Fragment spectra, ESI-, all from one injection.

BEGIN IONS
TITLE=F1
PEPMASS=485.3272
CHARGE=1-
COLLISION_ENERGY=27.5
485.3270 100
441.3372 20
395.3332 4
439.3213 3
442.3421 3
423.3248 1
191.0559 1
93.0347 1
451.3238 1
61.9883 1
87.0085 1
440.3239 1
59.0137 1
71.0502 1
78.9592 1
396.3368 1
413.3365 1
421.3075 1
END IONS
Ion formula C30H45O5-; adduct and structure open.
Annotated peaks: m/z 485.3270 C30H45O5- (precursor); m/z 441.3372 C29H45O3- loss of CO2; m/z 439.3213 C29H43O3- loss of CH2O2; m/z 395.3332 C28H43O- loss of C2H2O4; m/z 93.0347 C6H5O-

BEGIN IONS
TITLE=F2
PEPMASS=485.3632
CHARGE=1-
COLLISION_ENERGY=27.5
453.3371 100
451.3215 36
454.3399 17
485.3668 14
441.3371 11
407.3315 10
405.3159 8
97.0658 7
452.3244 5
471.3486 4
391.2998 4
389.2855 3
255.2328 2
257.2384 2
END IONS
C31H49O4-; most likely C31H50O4 as [M-H]-. No structure assigned. Class: Prenol lipids.
Annotated peaks: m/z 485.3668 C31H49O4- (precursor); m/z 471.3486 C30H47O4- loss of CH2; m/z 453.3371 C30H45O3- loss of CH4O; m/z 451.3215 C30H43O3- loss of CH6O; m/z 441.3371 C29H45O3- loss of C2H4O; m/z 407.3315 C29H43O- loss of C2H6O3; m/z 405.3159 C29H41O- loss of C2H8O3; m/z 97.0658 C6H9O-

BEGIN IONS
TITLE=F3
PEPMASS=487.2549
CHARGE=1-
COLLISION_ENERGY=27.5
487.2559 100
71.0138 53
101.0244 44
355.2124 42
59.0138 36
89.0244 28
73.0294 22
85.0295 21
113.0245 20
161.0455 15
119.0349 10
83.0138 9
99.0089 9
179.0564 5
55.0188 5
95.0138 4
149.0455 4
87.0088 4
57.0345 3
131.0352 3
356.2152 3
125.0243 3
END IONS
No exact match. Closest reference: a known compound, CC1(C)C2CC=C(COC3OC(COC4OCC(O)(CO)C4O)C(O)C(O)C3O)C1C2 ([M-H]- 445.2079), shifted by +42.0470 (+C3H6). So [M-H]- of C24H40O10.
Annotated peaks: m/z 487.2559 C24H39O10- (precursor); m/z 355.2124 C19H31O6-; m/z 161.0455 C6H9O5-; m/z 149.0455 C5H9O5-; m/z 131.0352 C5H7O4-; m/z 125.0243 C6H5O3-; m/z 119.0349 C4H7O4-; m/z 113.0245 C5H5O3-; m/z 101.0244 C4H5O3-; m/z 99.0089 C4H3O3-; m/z 95.0138 C5H3O2-; m/z 89.0244 C3H5O3-; m/z 87.0088 C3H3O3-; m/z 85.0295 C4H5O2-; m/z 83.0138 C4H3O2-; m/z 73.0294 C3H5O2-; m/z 71.0138 C3H3O2-; m/z 59.0138 C2H3O2-; m/z 57.0345 C3H5O-; m/z 55.0188 C3H3O-

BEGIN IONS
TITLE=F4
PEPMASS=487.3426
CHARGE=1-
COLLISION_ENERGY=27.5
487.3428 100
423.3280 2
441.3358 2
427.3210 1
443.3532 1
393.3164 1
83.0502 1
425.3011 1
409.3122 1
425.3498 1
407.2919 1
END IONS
Ion formula C30H47O5-; adduct and structure open. Class: Prenol lipids.
Annotated peaks: m/z 487.3428 C30H47O5- (precursor); m/z 443.3532 C29H47O3- loss of CO2; m/z 423.3280 C29H43O2- loss of CH2O2 + H2O; m/z 409.3122 C28H41O2- loss of C2H6O3; m/z 393.3164 C28H41O- loss of C2H6O4; m/z 83.0502 C5H7O-

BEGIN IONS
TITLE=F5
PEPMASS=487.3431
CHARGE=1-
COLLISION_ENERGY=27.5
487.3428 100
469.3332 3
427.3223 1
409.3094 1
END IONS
Ion formula C30H47O5-; adduct and structure open.
Annotated peaks: m/z 487.3428 C30H47O5- (precursor); m/z 469.3332 C30H45O4- loss of H2O; m/z 427.3223 C28H43O3- loss of C2H4O2

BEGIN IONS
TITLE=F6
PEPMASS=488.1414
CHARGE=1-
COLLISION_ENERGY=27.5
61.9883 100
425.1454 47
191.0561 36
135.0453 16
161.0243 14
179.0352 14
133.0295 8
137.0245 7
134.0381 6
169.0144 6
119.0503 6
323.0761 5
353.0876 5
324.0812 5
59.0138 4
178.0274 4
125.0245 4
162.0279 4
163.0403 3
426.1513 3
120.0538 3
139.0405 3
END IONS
Formula only (level 4): ion C20H26NO13-; adduct uncertain.
Annotated peaks: m/z 353.0876 C16H17O9-; m/z 191.0561 C7H11O6-; m/z 179.0352 C9H7O4-; m/z 169.0144 C7H5O5-; m/z 161.0243 C9H5O3-; m/z 137.0245 C7H5O3-; m/z 135.0453 C8H7O2-; m/z 133.0295 C8H5O2-; m/z 119.0503 C8H7O-; m/z 59.0138 C2H3O2-

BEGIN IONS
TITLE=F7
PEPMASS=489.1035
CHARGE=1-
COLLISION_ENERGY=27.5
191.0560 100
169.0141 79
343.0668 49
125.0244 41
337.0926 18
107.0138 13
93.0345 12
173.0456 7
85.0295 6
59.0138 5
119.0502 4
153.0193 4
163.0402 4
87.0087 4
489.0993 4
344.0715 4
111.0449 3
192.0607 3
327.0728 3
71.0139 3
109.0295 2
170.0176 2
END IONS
C23H21O12-; most likely C23H22O12 as [M-H]-. No structure assigned. Class: Organooxygen compounds.
Annotated peaks: m/z 489.0993 C23H21O12- (precursor); m/z 343.0668 C14H15O10-; m/z 337.0926 C16H17O8-; m/z 191.0560 C7H11O6-; m/z 173.0456 C7H9O5-; m/z 169.0141 C7H5O5-; m/z 163.0402 C9H7O3-; m/z 153.0193 C7H5O4-; m/z 125.0244 C6H5O3-; m/z 119.0502 C8H7O-; m/z 93.0345 C6H5O-; m/z 87.0087 C3H3O3-; m/z 85.0295 C4H5O2-; m/z 59.0138 C2H3O2-

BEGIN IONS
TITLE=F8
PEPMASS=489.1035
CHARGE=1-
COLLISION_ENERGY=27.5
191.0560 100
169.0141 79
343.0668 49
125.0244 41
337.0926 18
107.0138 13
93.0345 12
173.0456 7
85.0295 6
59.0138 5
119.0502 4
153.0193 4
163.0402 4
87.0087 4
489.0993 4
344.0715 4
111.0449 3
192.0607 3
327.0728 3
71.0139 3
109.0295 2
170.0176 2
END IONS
C23H21O12-; most likely C23H22O12 as [M-H]-. No structure assigned. Class: Organooxygen compounds.
Annotated peaks: m/z 489.0993 C23H21O12- (precursor); m/z 343.0668 C14H15O10-; m/z 337.0926 C16H17O8-; m/z 191.0560 C7H11O6-; m/z 173.0456 C7H9O5-; m/z 169.0141 C7H5O5-; m/z 163.0402 C9H7O3-; m/z 153.0193 C7H5O4-; m/z 125.0244 C6H5O3-; m/z 119.0502 C8H7O-; m/z 93.0345 C6H5O-; m/z 87.0087 C3H3O3-; m/z 85.0295 C4H5O2-; m/z 59.0138 C2H3O2-

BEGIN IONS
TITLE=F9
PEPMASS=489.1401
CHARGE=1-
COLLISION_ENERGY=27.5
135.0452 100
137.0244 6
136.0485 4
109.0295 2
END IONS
Ion formula probably C24H25O11-.
Annotated peaks: m/z 137.0244 C7H5O3-; m/z 135.0452 C8H7O2-

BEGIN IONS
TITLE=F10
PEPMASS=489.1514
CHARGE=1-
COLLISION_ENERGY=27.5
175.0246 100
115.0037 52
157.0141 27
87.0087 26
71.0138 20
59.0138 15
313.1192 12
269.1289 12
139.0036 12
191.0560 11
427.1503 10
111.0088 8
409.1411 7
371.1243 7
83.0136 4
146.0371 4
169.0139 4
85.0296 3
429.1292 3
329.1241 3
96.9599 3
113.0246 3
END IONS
C23H25N2O10- fits the precursor and fragments; [M-H]- of C23H26N2O10. Structure not assigned.
Annotated peaks: m/z 427.1503 C22H23N2O7- loss of CH2O3; m/z 409.1411 C22H21N2O6- loss of CH4O4; m/z 371.1243 C19H19N2O6-; m/z 313.1192 C17H17N2O4-; m/z 191.0560 C7H11O6-; m/z 175.0246 C6H7O6-; m/z 157.0141 C6H5O5-; m/z 115.0037 C4H3O4-; m/z 111.0088 C5H3O3-; m/z 87.0087 C3H3O3-; m/z 71.0138 C3H3O2-; m/z 59.0138 C2H3O2-

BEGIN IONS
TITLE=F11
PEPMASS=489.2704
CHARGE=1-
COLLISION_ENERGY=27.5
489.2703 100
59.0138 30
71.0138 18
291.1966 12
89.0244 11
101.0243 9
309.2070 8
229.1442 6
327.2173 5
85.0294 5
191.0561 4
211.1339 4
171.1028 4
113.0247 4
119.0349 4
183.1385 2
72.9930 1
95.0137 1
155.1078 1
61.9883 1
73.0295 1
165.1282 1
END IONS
C24H41O10-; most likely C24H42O10 as [M-H]-. No structure assigned. Class: Fatty Acyls.
Chance of each structure for C24H42O10 [M-H]-: CCC=CCC(OC1OC(CO)C(O)C(O)C1O)C(O)C=CC(O)CCCCCCCC(=O)O (in silico) (0.12); none of these (0.88)
Annotated peaks: m/z 489.2703 C24H41O10- (precursor); m/z 327.2173 C18H31O5-; m/z 309.2070 C18H29O4-; m/z 291.1966 C18H27O3-; m/z 229.1442 C12H21O4-; m/z 211.1339 C12H19O3-; m/z 191.0561 C7H11O6-; m/z 183.1385 C11H19O2-; m/z 171.1028 C9H15O3-; m/z 165.1282 C11H17O-; m/z 155.1078 C9H15O2-; m/z 119.0349 C4H7O4-; m/z 113.0247 C5H5O3-; m/z 101.0243 C4H5O3-; m/z 95.0137 C5H3O2-; m/z 89.0244 C3H5O3-; m/z 85.0294 C4H5O2-; m/z 73.0295 C3H5O2-; m/z 72.9930 C2HO3-; m/z 71.0138 C3H3O2-; m/z 59.0138 C2H3O2-

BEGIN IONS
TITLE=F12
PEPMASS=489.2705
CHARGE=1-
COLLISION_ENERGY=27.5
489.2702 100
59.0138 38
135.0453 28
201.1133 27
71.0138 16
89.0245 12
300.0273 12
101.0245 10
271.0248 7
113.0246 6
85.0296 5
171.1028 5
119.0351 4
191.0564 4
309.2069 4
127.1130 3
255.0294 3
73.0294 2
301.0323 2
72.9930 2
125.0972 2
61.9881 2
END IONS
C24H41O10-; most likely C24H42O10 as [M-H]-. No structure assigned. Class: Fatty Acyls.
Annotated peaks: m/z 489.2702 C24H41O10- (precursor); m/z 309.2069 C18H29O4-; m/z 201.1133 C10H17O4-; m/z 191.0564 C7H11O6-; m/z 171.1028 C9H15O3-; m/z 135.0453 C8H7O2-; m/z 127.1130 C8H15O-; m/z 125.0972 C8H13O-; m/z 119.0351 C4H7O4-; m/z 113.0246 C5H5O3-; m/z 101.0245 C4H5O3-; m/z 89.0245 C3H5O3-; m/z 85.0296 C4H5O2-; m/z 73.0294 C3H5O2-; m/z 72.9930 C2HO3-; m/z 71.0138 C3H3O2-; m/z 59.0138 C2H3O2-

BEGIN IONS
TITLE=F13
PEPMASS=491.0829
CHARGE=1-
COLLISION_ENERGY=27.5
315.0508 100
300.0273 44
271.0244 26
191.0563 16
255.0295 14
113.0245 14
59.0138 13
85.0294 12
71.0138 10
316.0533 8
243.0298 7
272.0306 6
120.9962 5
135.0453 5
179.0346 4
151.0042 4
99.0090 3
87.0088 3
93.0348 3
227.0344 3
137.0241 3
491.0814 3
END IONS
Level 3: C22H20O13 | [M-H]- | 6-[5,7-dihydroxy-2-(4-hydroxy-3-methoxyphenyl)-4-oxochromen-3-yl]oxy-3,4,5-trihydroxyoxane-2-carboxylic acid or isomer | COc1cc(-c2oc3cc(O)cc(O)c3c(=O)c2OC2OC(C(=O)O)C(O)C(O)C2O)ccc1O. Compound class: Phenylpropanoids and polyketides / Flavonoids.
Annotated peaks: m/z 491.0814 C22H19O13- (precursor); m/z 315.0508 C16H11O7-; m/z 300.0273 C15H8O7-•; m/z 243.0298 C13H7O5-; m/z 113.0245 C5H5O3-

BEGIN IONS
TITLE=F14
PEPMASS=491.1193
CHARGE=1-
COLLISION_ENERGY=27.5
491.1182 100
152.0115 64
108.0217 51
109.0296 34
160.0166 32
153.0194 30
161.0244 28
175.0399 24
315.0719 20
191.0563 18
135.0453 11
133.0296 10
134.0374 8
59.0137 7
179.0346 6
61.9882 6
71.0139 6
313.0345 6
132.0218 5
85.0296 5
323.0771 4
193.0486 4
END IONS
Ion formula C23H23O12-; adduct and structure open. Class: Organooxygen compounds.
Annotated peaks: m/z 491.1182 C23H23O12- (precursor); m/z 323.0771 C15H15O8-; m/z 315.0719 C13H15O9-; m/z 191.0563 C7H11O6-; m/z 179.0346 C9H7O4-; m/z 175.0399 C10H7O3-; m/z 161.0244 C9H5O3-; m/z 153.0194 C7H5O4-; m/z 152.0115 C7H4O4-•; m/z 135.0453 C8H7O2-; m/z 134.0374 C8H6O2-•; m/z 133.0296 C8H5O2-; m/z 109.0296 C6H5O2-; m/z 108.0217 C6H4O2-•; m/z 85.0296 C4H5O2-; m/z 71.0139 C3H3O2-; m/z 59.0137 C2H3O2-

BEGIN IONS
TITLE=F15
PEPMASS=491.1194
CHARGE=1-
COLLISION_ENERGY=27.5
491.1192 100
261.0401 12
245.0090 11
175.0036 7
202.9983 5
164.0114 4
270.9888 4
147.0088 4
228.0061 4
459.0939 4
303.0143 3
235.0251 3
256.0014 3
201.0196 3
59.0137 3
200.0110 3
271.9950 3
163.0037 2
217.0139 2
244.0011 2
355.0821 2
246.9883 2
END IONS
C23H23O12-; most likely C23H24O12 as [M-H]-. No structure assigned.
Annotated peaks: m/z 491.1192 C23H23O12- (precursor); m/z 459.0939 C22H19O11- loss of CH4O; m/z 355.0821 C19H15O7-; m/z 261.0401 C13H9O6-; m/z 235.0251 C11H7O6-; m/z 59.0137 C2H3O2-

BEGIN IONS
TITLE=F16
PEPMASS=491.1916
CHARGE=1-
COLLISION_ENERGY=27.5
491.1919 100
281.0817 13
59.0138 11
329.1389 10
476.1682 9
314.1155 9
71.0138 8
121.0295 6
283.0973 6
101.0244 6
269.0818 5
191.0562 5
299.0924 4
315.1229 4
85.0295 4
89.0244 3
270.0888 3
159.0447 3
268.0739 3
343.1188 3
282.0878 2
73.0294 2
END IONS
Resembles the [M-H]- spectrum of Isolariciresinol 9'-O-glucoside (COc1cc(C2c3cc(O)c(OC)cc3CC(CO)C2COC2OC(CO)C(O)C(O)C2O)ccc1O, m/z 521.2028); the precursor differs by -CH2O. Formula C25H32O10, [M-H]-. The link is tentative.
Annotated peaks: m/z 491.1919 C25H31O10- (precursor); m/z 343.1188 C19H19O6-; m/z 329.1389 C19H21O5-; m/z 314.1155 C18H18O5-•; m/z 299.0924 C17H15O5-; m/z 283.0973 C17H15O4-; m/z 281.0817 C17H13O4-; m/z 269.0818 C16H13O4-; m/z 268.0739 C16H12O4-•; m/z 159.0447 C10H7O2-; m/z 101.0244 C4H5O3-; m/z 89.0244 C3H5O3-; m/z 85.0295 C4H5O2-; m/z 73.0294 C3H5O2-; m/z 71.0138 C3H3O2-; m/z 59.0138 C2H3O2-

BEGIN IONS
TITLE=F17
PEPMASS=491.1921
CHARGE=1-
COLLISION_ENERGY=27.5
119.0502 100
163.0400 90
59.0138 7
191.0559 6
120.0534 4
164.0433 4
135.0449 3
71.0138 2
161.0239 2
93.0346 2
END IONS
C25H31O10-; most likely C25H32O10 as [M-H]-. No structure assigned.
Annotated peaks: m/z 191.0559 C7H11O6-; m/z 163.0400 C9H7O3-; m/z 119.0502 C8H7O-; m/z 59.0138 C2H3O2-

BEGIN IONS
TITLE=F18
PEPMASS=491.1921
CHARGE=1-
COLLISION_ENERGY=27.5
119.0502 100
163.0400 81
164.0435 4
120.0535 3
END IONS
C25H31O10-; most likely C25H32O10 as [M-H]-. No structure assigned.
Annotated peaks: m/z 163.0400 C9H7O3-; m/z 119.0502 C8H7O-

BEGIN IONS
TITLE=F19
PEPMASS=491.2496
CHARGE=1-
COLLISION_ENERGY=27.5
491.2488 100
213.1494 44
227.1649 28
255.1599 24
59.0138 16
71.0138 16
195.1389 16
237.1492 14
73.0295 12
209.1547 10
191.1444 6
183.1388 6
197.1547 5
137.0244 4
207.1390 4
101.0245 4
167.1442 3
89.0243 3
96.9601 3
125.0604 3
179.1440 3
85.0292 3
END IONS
Ion formula probably C23H39O11-.
Annotated peaks: m/z 491.2488 C23H39O11- (precursor); m/z 255.1599 C14H23O4-; m/z 237.1492 C14H21O3-; m/z 227.1649 C13H23O3-; m/z 213.1494 C12H21O3-; m/z 209.1547 C13H21O2-; m/z 207.1390 C13H19O2-; m/z 197.1547 C12H21O2-; m/z 195.1389 C12H19O2-; m/z 191.1444 C13H19O-; m/z 183.1388 C11H19O2-; m/z 179.1440 C12H19O-; m/z 167.1442 C11H19O-; m/z 137.0244 C7H5O3-; m/z 125.0604 C7H9O2-; m/z 101.0245 C4H5O3-; m/z 89.0243 C3H5O3-; m/z 85.0292 C4H5O2-; m/z 73.0295 C3H5O2-; m/z 71.0138 C3H3O2-; m/z 59.0138 C2H3O2-

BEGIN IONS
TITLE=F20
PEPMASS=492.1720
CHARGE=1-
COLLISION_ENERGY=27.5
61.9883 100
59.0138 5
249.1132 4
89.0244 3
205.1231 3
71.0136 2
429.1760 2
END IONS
Level 4: C20H30NO13-.
Annotated peaks: m/z 249.1132 C14H17O4-; m/z 59.0138 C2H3O2-

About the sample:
Study organism: Nyssa sinensis
Mass spectrometer: Q Exactive
Dataset: Reference metabolome of Nyssa sinensis, several tissues, redundant spectra removed
